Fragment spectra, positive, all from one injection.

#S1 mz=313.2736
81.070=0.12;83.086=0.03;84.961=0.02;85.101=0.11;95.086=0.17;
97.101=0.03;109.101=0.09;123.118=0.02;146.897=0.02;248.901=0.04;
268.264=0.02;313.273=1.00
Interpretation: The ion is C19H37O3+. RT 306 s.
Peak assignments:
- 313.273 = precursor
- 123.118 = C9H15+
- 109.101 = C8H13+
- 97.101 = C7H13+
- 95.086 = C7H11+
- 85.101 = C6H13+
- 83.086 = C6H11+
- 81.070 = C6H9+

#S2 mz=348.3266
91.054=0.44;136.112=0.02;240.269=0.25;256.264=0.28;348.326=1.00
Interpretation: The ion is C23H42NO+. RT 314 s.
Peak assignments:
- 348.326 = precursor
- 256.264 = C16H34NO+ loss of C7H8
- 240.269 = C16H34N+
- 136.112 = C9H14N+
- 91.054 = C7H7+

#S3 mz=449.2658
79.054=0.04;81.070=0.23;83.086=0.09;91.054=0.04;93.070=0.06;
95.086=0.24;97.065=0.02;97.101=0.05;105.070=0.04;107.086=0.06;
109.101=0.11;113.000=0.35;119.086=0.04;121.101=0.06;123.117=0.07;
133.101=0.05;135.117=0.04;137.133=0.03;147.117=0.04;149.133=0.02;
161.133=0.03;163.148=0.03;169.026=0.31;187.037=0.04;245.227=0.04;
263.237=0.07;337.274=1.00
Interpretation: C22H42O7P+; most likely C22H41O7P as [M+H]+. No structure assigned. RT 312 s.
Peak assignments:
- 337.274 = C21H37O3+
- 263.237 = C18H31O+
- 187.037 = C4H12O6P+
- 169.026 = C4H10O5P+
- 147.117 = C11H15+
- 133.101 = C10H13+
- 123.117 = C9H15+
- 121.101 = C9H13+
- 113.000 = CH6O4P+
- 109.101 = C8H13+
- 107.086 = C8H11+
- 97.101 = C7H13+
- 95.086 = C7H11+
- 93.070 = C7H9+
- 83.086 = C6H11+
- 81.070 = C6H9+
- 79.054 = C6H7+
Structure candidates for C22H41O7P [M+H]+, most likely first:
- CCCCCC=CCC=CCCCCCCCC(=O)OCC(O)COP(=O)(O)OC, p=0.44
- CCCCCC=CCC=CCCCCCCCC(=O)OC(CO)COP(=O)(O)OC (in silico), p=0.05
- other, p=0.51

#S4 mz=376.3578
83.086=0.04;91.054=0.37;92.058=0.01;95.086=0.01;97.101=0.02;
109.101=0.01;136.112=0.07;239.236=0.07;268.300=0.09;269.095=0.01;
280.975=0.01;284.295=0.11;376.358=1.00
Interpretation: C25H46NO+; most likely C25H46NO as [M]+. No structure assigned. RT 311 s.
Peak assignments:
- 376.358 = precursor
- 284.295 = C18H38NO+ loss of C7H8
- 268.300 = C18H38N+
- 239.236 = C16H31O+
- 136.112 = C9H14N+
- 97.101 = C7H13+
- 91.054 = C7H7+
- 83.086 = C6H11+
Structure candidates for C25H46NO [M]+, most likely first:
- CCCCCCCCCCCCCCCC(O)[N+](C)(C)Cc1ccccc1 (in silico), p=0.09
- CCCCCCCCCCCCC(O)CCC[N+](C)(C)Cc1ccccc1 (in silico), p=0.05
- benzyl-(2-hydroxyhexadecan-3-yl)-dimethylazanium, CCCCCCCCCCCCCC(C(C)O)[N+](C)(C)Cc1ccccc1, p=0.04
- benzyl-(2-hydroxyhexadecyl)-dimethylazanium, CCCCCCCCCCCCCCC(O)C[N+](C)(C)Cc1ccccc1, p=0.03
- other, p=0.79

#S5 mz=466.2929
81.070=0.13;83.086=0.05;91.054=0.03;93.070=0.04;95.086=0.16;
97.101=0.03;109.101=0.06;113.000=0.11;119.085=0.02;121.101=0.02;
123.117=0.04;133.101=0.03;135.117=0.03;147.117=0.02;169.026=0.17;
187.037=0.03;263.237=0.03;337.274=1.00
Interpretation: The ion is C22H45NO7P+. RT 312 s.
Peak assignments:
- 337.274 = C21H37O3+
- 169.026 = C4H10O5P+
- 113.000 = CH6O4P+
- 109.101 = C8H13+
- 95.086 = C7H11+
- 83.086 = C6H11+
- 81.070 = C6H9+

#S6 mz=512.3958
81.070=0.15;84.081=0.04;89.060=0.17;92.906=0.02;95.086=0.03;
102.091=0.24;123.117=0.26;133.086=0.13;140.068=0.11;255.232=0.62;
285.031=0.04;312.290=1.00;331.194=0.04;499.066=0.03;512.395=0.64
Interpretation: Tentative composition C29H54NO6+. RT 319 s.
Peak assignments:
- 512.395 = precursor
- 312.290 = C19H38NO2+
- 255.232 = C16H31O2+
- 123.117 = C9H15+
- 102.091 = C5H12NO+
- 81.070 = C6H9+

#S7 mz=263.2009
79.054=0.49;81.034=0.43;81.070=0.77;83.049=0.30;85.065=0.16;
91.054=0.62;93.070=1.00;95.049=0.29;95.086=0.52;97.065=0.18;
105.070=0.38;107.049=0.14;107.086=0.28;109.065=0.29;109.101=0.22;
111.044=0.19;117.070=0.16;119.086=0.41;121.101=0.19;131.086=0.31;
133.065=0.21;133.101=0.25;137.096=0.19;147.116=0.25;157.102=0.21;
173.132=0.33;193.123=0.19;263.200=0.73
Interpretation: The ion is C17H27O2+. RT 315 s.
Peak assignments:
- 263.200 = precursor
- 193.123 = C12H17O2+ loss of C5H10
- 173.132 = C13H17+ loss of C4H10O2
- 147.116 = C11H15+
- 137.096 = C9H13O+
- 133.101 = C10H13+
- 133.065 = C9H9O+
- 131.086 = C10H11+
- 121.101 = C9H13+
- 119.086 = C9H11+
- 117.070 = C9H9+
- 111.044 = C6H7O2+
- 109.101 = C8H13+
- 109.065 = C7H9O+
- 107.086 = C8H11+
- 107.049 = C7H7O+
- 105.070 = C8H9+
- 97.065 = C6H9O+
- 95.086 = C7H11+
- 95.049 = C6H7O+
- 93.070 = C7H9+
- 91.054 = C7H7+
- 85.065 = C5H9O+
- 83.049 = C5H7O+
- 81.070 = C6H9+
- 81.034 = C5H5O+
- 79.054 = C6H7+

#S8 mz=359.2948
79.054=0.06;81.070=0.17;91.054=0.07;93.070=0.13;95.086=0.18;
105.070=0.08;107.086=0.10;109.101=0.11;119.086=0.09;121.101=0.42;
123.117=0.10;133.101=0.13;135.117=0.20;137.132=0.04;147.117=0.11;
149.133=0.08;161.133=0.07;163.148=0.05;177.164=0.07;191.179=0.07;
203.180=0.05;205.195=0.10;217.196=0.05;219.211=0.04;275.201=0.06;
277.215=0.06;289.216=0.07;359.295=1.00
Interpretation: The ion is C24H39O2+. RT 310 s.
Peak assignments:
- 359.295 = precursor
- 289.216 = C19H29O2+ loss of C5H10
- 277.215 = C18H29O2+ loss of C6H10
- 275.201 = C18H27O2+ loss of C6H12
- 219.211 = C16H27+
- 217.196 = C16H25+
- 205.195 = C15H25+
- 203.180 = C15H23+
- 191.179 = C14H23+
- 177.164 = C13H21+
- 163.148 = C12H19+
- 161.133 = C12H17+
- 149.133 = C11H17+
- 147.117 = C11H15+
- 137.132 = C10H17+
- 135.117 = C10H15+
- 133.101 = C10H13+
- 123.117 = C9H15+
- 121.101 = C9H13+
- 119.086 = C9H11+
- 109.101 = C8H13+
- 107.086 = C8H11+
- 105.070 = C8H9+
- 95.086 = C7H11+
- 93.070 = C7H9+
- 91.054 = C7H7+
- 81.070 = C6H9+
- 79.054 = C6H7+

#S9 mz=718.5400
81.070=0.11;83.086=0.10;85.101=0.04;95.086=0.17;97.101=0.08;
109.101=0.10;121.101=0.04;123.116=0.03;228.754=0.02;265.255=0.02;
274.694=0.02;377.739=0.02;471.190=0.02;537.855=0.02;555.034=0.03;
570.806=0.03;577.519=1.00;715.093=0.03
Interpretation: phosphatidylethanolamine; PE 34:1; C39H76NO8P; [M+H]+. Sum composition; the individual chains are not resolved. RT 327 s.
Peak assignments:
- 577.519 = C37H69O4+
- 109.101 = C8H13+
- 97.101 = C7H13+
- 95.086 = C7H11+
- 85.101 = C6H13+
- 83.086 = C6H11+
- 81.070 = C6H9+

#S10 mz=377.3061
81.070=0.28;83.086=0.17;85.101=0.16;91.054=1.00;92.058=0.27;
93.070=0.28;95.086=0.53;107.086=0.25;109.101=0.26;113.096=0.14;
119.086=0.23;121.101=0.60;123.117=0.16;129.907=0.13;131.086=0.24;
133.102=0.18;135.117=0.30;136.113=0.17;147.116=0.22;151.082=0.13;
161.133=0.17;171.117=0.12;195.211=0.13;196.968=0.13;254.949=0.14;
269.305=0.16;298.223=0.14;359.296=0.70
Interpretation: The ion is C24H41O3+. RT 321 s.
Peak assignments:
- 195.211 = C14H27+
- 171.117 = C13H15+
- 161.133 = C12H17+
- 147.116 = C11H15+
- 135.117 = C10H15+
- 133.102 = C10H13+
- 131.086 = C10H11+
- 123.117 = C9H15+
- 121.101 = C9H13+
- 119.086 = C9H11+
- 113.096 = C7H13O+
- 109.101 = C8H13+
- 107.086 = C8H11+
- 95.086 = C7H11+
- 93.070 = C7H9+
- 91.054 = C7H7+
- 85.101 = C6H13+
- 83.086 = C6H11+
- 81.070 = C6H9+

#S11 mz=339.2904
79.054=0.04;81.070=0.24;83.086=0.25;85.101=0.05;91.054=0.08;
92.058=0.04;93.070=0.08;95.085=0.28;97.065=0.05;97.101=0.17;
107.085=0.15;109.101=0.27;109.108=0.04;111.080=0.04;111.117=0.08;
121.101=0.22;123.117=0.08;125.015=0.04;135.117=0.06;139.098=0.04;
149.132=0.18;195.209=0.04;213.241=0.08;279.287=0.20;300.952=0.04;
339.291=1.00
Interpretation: The ion is C21H39O3+. Likely class: Glycerolipids. Possibly formed in the source. RT 327 s.
Peak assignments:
- 339.291 = precursor
- 149.132 = C11H17+
- 135.117 = C10H15+
- 123.117 = C9H15+
- 121.101 = C9H13+
- 111.117 = C8H15+
- 111.080 = C7H11O+
- 109.101 = C8H13+
- 107.085 = C8H11+
- 97.101 = C7H13+
- 97.065 = C6H9O+
- 95.085 = C7H11+
- 93.070 = C7H9+
- 91.054 = C7H7+
- 85.101 = C6H13+
- 83.086 = C6H11+
- 81.070 = C6H9+
- 79.054 = C6H7+

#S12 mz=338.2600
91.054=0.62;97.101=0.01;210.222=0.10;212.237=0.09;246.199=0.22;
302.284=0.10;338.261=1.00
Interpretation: The ion is C21H37ClN+. Likely class: Benzene and substituted derivatives. RT 308 s.
Peak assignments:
- 338.261 = precursor
- 302.284 = C21H36N+ loss of HCl
- 246.199 = C14H29ClN+ loss of C7H8
- 212.237 = C14H30N+
- 210.222 = C14H28N+
- 91.054 = C7H7+

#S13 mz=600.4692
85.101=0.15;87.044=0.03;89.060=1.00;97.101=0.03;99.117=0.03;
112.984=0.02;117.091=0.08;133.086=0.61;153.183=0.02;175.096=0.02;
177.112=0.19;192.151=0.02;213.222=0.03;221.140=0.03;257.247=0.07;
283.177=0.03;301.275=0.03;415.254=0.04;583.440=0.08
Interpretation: [M+NH4]+ of C30H62O10. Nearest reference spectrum Polidocanol, C(COCCOCCOCCOCCOCCOCCO)OCCOCCOCCCCCCCCCCCC; the fit is partial, so an isomer is as likely. Chain isomers are possible. RT 326 s.
Peak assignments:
- 415.254 = C18H39O10+
- 257.247 = C16H33O2+
- 213.222 = C14H29O+
- 177.112 = C8H17O4+
- 175.096 = C8H15O4+
- 133.086 = C6H13O3+
- 117.091 = C6H13O2+
- 99.117 = C7H15+
- 97.101 = C7H13+
- 89.060 = C4H9O2+
- 87.044 = C4H7O2+
- 85.101 = C6H13+

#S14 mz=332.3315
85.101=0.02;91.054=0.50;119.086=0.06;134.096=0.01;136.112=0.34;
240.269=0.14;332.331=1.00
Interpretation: The ion is C23H42N+. RT 325 s.
Peak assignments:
- 332.331 = precursor
- 240.269 = C16H34N+ loss of C7H8
- 136.112 = C9H14N+
- 119.086 = C9H11+
- 91.054 = C7H7+
- 85.101 = C6H13+

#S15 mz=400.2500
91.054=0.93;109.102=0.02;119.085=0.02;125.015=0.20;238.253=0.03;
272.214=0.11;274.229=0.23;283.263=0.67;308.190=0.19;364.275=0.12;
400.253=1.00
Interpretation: No annotation. RT 328 s.

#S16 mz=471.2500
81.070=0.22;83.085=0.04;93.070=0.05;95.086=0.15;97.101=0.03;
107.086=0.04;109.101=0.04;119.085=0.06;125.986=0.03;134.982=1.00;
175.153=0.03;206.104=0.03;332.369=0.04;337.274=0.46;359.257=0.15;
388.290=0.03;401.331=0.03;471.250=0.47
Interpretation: C22H41NaO7P+; most likely C22H41O7P as [M+Na]+. No structure assigned. Likely class: Glycerophospholipids. RT 313 s.
Peak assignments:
- 471.250 = precursor
- 359.257 = C21H36NaO3+
- 337.274 = C21H37O3+
- 134.982 = CH5NaO4P+
- 119.085 = C9H11+
- 95.086 = C7H11+
- 93.070 = C7H9+
- 81.070 = C6H9+
Structure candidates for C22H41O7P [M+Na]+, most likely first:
- CCCCCC=CCC=CCCCCCCCC(=O)OCC(O)COP(=O)(O)OC, p=0.43
- CCCCCC=CCC=CCCCCCCCC(=O)OC(CO)COP(=O)(O)OC (in silico), p=0.06
- other, p=0.51

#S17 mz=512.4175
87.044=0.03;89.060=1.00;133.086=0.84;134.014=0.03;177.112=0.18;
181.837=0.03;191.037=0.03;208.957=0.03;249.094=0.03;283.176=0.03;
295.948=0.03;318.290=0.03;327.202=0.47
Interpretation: C26H58NO8+; most likely C26H54O8 as [M+NH4]+. No structure assigned. RT 325 s.
Peak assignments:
- 327.202 = C14H31O8+
- 177.112 = C8H17O4+
- 133.086 = C6H13O3+
- 89.060 = C4H9O2+
Structure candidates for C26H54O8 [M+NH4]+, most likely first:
- Dodecylheptaglycol, CCCCCCCCCCCCOCCOCCOCCOCCOCCOCCOCCO, p=0.30
- CCCCCCCCCCC(C)OCCOCCOCCOCCOCCOCCOCCO (in silico), p=0.05
- other, p=0.65

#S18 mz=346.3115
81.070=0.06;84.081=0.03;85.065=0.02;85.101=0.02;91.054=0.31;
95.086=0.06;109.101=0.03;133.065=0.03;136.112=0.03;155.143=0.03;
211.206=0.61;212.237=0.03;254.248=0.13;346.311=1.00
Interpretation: C23H40NO+; most likely C23H40NO as [M]+. No structure assigned. RT 303 s.
Peak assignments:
- 346.311 = precursor
- 254.248 = C16H32NO+ loss of C7H8
- 212.237 = C14H30N+
- 211.206 = C14H27O+
- 155.143 = C10H19O+
- 136.112 = C9H14N+
- 133.065 = C9H9O+
- 109.101 = C8H13+
- 95.086 = C7H11+
- 91.054 = C7H7+
- 84.081 = C5H10N+
- 81.070 = C6H9+
Structure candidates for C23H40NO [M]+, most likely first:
- CCCCCCCCCCC(=O)CCC[N+](C)(C)Cc1ccccc1 (in silico), p=0.17
- other, p=0.83

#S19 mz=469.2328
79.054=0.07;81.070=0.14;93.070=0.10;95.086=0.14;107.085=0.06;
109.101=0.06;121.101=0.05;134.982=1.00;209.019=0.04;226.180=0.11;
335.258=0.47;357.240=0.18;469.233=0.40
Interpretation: C22H39NaO7P+; most likely C22H39O7P as [M+Na]+. No structure assigned. RT 302 s.
Peak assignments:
- 469.233 = precursor
- 335.258 = C21H35O3+
- 209.019 = C4H11NaO6P+
- 134.982 = CH5NaO4P+
- 121.101 = C9H13+
- 109.101 = C8H13+
- 107.085 = C8H11+
- 95.086 = C7H11+
- 93.070 = C7H9+
- 81.070 = C6H9+
- 79.054 = C6H7+

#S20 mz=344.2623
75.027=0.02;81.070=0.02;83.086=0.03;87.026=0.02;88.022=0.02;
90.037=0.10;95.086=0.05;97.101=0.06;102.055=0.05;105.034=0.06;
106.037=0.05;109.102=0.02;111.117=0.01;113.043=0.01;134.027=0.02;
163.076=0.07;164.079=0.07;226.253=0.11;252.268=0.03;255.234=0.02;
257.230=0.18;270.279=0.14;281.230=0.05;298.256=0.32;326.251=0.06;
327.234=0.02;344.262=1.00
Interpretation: C19H38NO2S+; most likely C19H37NO2S as [M+H]+. No structure assigned. Likely class: Carboxylic acids and derivatives. RT 315 s.
Peak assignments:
- 344.262 = precursor
- 326.251 = C19H36NOS+ loss of H2O
- 298.256 = C18H36NS+ loss of CH2O2
- 281.230 = C18H33S+ loss of CH5NO2
- 270.279 = C17H36NO+ loss of C2H2OS
- 257.230 = C16H33S+ loss of C3H5NO2
- 252.268 = C17H34N+ loss of C2H4O2S
- 226.253 = C15H32N+
- 134.027 = C4H8NO2S+
- 111.117 = C8H15+
- 109.102 = C8H13+
- 105.034 = C7H5O+
- 102.055 = C4H8NO2+
- 97.101 = C7H13+
- 95.086 = C7H11+
- 90.037 = C3H8NS+
- 88.022 = C3H6NS+
- 87.026 = C4H7S+
- 83.086 = C6H11+
- 81.070 = C6H9+
- 75.027 = C3H7S+
Structure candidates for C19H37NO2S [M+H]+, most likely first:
- CCCCCCCCCCCCC=CCNC(CCS)C(=O)O (in silico), p=0.05
- CCCCCCCCCCCCCCC1NC(C(=O)O)CCS1 (in silico), p=0.05
- other, p=0.90

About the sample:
Species: Cucumis melo
Acquired on: Q Exactive
Material: root, end section
Time: 5 days
Treatment: uninoculated control
Project: bacterized roots
